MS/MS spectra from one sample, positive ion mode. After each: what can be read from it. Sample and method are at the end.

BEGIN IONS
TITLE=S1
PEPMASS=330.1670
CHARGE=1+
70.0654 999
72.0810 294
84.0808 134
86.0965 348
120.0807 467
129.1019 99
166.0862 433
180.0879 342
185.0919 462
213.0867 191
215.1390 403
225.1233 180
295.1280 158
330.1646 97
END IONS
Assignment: Ion C14H24N3O6+, likely [M+H]+ of C14H23N3O6; structure open. (p = 0.96). Retention time: 34 s.
Structure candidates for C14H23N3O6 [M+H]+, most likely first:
  Asp-Pro-Val, CC(C)C(NC(=O)C1CCCN1C(=O)C(N)CC(=O)O)C(=O)O, p=26%
  Pro-Asp-Val, CC(C)C(NC(=O)C(CC(=O)O)NC(=O)C1CCCN1)C(=O)O, p=6%
  not listed, p=68%

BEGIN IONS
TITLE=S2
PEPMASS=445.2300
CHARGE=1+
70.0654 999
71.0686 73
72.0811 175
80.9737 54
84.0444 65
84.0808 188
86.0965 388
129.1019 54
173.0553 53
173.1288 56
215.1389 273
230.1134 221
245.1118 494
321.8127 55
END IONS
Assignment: Ion C19H33N4O8+, likely [M+H]+ of C19H32N4O8; structure open. Class: Polypeptides. (p = 0.94). Retention time: 44 s.

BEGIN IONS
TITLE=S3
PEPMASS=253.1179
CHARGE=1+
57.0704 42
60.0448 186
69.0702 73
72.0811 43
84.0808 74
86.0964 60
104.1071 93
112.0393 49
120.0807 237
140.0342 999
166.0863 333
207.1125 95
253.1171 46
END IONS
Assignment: Ion C12H17N2O4+, likely [M+H]+ of C12H16N2O4; structure open. Class: Carboxylic acids and derivatives. (p = 0.97). Retention time: 50 s.

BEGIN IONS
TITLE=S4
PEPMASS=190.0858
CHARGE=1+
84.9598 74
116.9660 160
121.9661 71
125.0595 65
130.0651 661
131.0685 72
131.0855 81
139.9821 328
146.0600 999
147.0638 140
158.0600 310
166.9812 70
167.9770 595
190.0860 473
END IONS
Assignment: Ion C11H12NO2+, likely [M+H]+ of C11H11NO2; structure open. (p = 0.97). Retention time: 51 s.

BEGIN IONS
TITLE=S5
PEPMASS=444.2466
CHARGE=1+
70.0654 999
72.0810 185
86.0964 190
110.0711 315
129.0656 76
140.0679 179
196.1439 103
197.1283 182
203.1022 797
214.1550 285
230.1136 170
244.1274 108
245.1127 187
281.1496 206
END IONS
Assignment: Ion C19H34N5O7+, likely [M+H]+ of C19H33N5O7; structure open. Class: Polypeptides. (p = 0.95). Retention time: 55 s.

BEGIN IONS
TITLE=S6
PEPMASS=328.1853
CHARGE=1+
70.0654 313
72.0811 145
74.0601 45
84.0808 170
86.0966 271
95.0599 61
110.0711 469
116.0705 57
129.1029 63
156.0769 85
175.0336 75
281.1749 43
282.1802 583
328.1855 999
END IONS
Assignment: Ion C15H26N3O5+, likely [M+H]+ of C15H25N3O5; structure open. Class: Carboxylic acids and derivatives. (p = 0.89). Retention time: 81 s.
Structure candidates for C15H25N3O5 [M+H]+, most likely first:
  O=C(CCCCCCC(O)CO)NC(Cc1cnc[nH]1)C(=O)O (in silico), p=11%
  not listed, p=89%

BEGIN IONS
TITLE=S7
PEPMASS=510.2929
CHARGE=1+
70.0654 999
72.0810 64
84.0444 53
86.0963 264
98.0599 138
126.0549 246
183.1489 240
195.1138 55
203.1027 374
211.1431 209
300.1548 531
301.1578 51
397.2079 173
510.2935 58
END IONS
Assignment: Ion C24H40N5O7+, likely [M+H]+ of C24H39N5O7; structure open. Class: Polypeptides. (p = 0.94). Retention time: 88 s.

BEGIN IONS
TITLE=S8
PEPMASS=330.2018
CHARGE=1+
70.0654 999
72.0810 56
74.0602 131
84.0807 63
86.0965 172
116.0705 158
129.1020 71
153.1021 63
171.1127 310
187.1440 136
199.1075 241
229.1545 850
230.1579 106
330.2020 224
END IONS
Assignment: Level 3: related to the [M+H]+ ion of H-thr-pro-oh, CC(O)C(N)C(=O)N1CCCC1C(=O)O, with +C6H11NO (+113.0841 Da). Likely C15H27N3O5, observed as [M+H]+. Treat the relationship as a lead only. Retention time: 91 s.

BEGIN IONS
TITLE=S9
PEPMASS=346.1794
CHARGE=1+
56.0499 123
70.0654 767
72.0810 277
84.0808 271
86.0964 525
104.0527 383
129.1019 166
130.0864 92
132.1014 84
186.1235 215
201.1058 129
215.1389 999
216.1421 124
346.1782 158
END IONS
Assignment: Ion C15H28N3O4S+, likely [M+H]+ of C15H27N3O4S; structure open. (p = 0.98). Retention time: 103 s.
Structure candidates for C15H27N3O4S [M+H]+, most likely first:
  Met-Pro-Val, CSCCC(N)C(=O)N1CCCC1C(=O)NC(C(=O)O)C(C)C, p=32%
  not listed, p=68%

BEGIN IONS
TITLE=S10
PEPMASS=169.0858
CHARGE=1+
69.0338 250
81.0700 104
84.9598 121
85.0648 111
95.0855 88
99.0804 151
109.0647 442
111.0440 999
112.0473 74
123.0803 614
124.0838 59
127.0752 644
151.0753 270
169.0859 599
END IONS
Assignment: Ion formula C9H13O3+; adduct and structure open. (p = 1.00). Retention time: 109 s.
Structure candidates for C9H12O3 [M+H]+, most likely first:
  3-methyl-2-(3-oxobutyl)-2H-furan-5-one, CC(=O)CCC1OC(=O)C=C1C, p=18%
  Epoxyoxophorone, CC1(C)CC(=O)C2OC2(C)C1=O, p=4%
  2-(3-oxobutyl)cyclopentane-1,3-dione, CC(=O)CCC1C(=O)CCC1=O, p=3%
  CC(=O)CCC1=C(C)COC1=O (in silico), p=3%
  not listed, p=72%

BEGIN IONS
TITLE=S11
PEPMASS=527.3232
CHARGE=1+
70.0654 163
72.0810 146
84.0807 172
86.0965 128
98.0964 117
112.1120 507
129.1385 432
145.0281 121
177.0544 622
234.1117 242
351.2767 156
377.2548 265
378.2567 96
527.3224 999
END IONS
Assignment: Ion C29H43N4O5+, likely [M+H]+ of C29H42N4O5; structure open. (p = 0.94). Retention time: 111 s.

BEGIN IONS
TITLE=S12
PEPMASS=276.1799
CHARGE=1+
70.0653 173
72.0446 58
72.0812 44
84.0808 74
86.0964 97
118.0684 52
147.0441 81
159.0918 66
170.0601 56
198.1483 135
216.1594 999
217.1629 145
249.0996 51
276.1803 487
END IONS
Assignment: Ion C13H26NO5+, likely [M+H]+ of C13H25NO5; structure open. (p = 0.91). Retention time: 112 s.

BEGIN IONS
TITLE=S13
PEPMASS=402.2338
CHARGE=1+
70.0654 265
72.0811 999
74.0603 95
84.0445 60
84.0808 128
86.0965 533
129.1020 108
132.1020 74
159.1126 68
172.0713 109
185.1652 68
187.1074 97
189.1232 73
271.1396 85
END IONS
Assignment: Ion C17H32N5O6+, likely [M+H]+ of C17H31N5O6; structure open. (p = 0.96). Retention time: 112 s.

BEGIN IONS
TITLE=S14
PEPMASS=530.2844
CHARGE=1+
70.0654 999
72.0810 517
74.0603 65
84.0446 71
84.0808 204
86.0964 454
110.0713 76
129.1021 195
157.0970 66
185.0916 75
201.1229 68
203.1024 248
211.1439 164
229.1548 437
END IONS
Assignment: Ion C23H40N5O9+, likely [M+H]+ of C23H39N5O9; structure open. Class: Polypeptides. (p = 0.95). Retention time: 116 s.

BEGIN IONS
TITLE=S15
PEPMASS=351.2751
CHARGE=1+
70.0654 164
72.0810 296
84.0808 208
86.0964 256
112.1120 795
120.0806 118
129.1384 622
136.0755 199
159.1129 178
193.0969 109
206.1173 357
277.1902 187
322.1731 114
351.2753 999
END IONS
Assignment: Best ion formula, uncertain: C19H35N4O2+. (p = 0.80). Retention time: 123 s.

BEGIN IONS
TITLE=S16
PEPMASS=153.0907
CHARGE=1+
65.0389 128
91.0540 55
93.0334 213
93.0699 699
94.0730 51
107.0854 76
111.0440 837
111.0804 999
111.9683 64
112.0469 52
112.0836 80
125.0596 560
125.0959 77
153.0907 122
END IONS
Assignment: Ion formula C9H13O2+; adduct and structure open. (p = 1.00). Retention time: 129 s.

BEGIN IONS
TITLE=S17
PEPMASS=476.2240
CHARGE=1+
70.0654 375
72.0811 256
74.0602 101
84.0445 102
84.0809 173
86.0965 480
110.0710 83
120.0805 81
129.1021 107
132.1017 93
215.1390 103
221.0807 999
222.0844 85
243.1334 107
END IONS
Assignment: Ion formula C25H34NO8+; adduct and structure open. (p = 0.94). Retention time: 129 s.

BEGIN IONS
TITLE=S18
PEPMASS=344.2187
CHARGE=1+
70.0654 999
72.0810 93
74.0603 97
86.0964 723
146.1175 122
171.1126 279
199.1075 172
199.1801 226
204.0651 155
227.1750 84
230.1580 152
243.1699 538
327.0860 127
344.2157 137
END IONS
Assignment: Ion C16H30N3O5+, likely [M+H]+ of C16H29N3O5; structure open. (p = 0.98). Retention time: 131 s.
Structure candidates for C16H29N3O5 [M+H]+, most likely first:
  CCC(C)C(NC(=O)C1CCCN1C(=O)C(N)C(C)O)C(=O)OC (in silico), p=12%
  not listed, p=88%

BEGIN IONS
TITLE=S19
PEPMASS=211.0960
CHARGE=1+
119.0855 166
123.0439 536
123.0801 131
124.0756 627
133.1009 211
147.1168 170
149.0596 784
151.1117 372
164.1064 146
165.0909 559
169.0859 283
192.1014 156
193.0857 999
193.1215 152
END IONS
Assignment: Ion C11H15O4+, likely [M+H]+ of C11H14O4; structure open. (p = 0.95). Retention time: 143 s.
Structure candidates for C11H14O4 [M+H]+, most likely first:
  O=C(O)CCCCc1cc(O)cc(O)c1, p=27%
  5-34DiHydroxyPhenylValeric acid, O=C(O)CCCCc1ccc(O)c(O)c1, p=13%
  not listed, p=60%

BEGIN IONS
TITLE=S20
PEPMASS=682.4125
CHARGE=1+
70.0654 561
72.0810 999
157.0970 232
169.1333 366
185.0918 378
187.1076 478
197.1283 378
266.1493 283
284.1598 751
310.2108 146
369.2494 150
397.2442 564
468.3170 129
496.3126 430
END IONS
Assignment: Ion C32H56N7O9+, likely [M+H]+ of C32H55N7O9; structure open. Class: Polypeptides. (p = 0.97). Retention time: 146 s.

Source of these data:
Species: Mus musculus
Instrument: Q Exactive
Material: feces
Strain: C57BL/6N
Method: C18 UHPLC, Q Exactive, positive mode
Data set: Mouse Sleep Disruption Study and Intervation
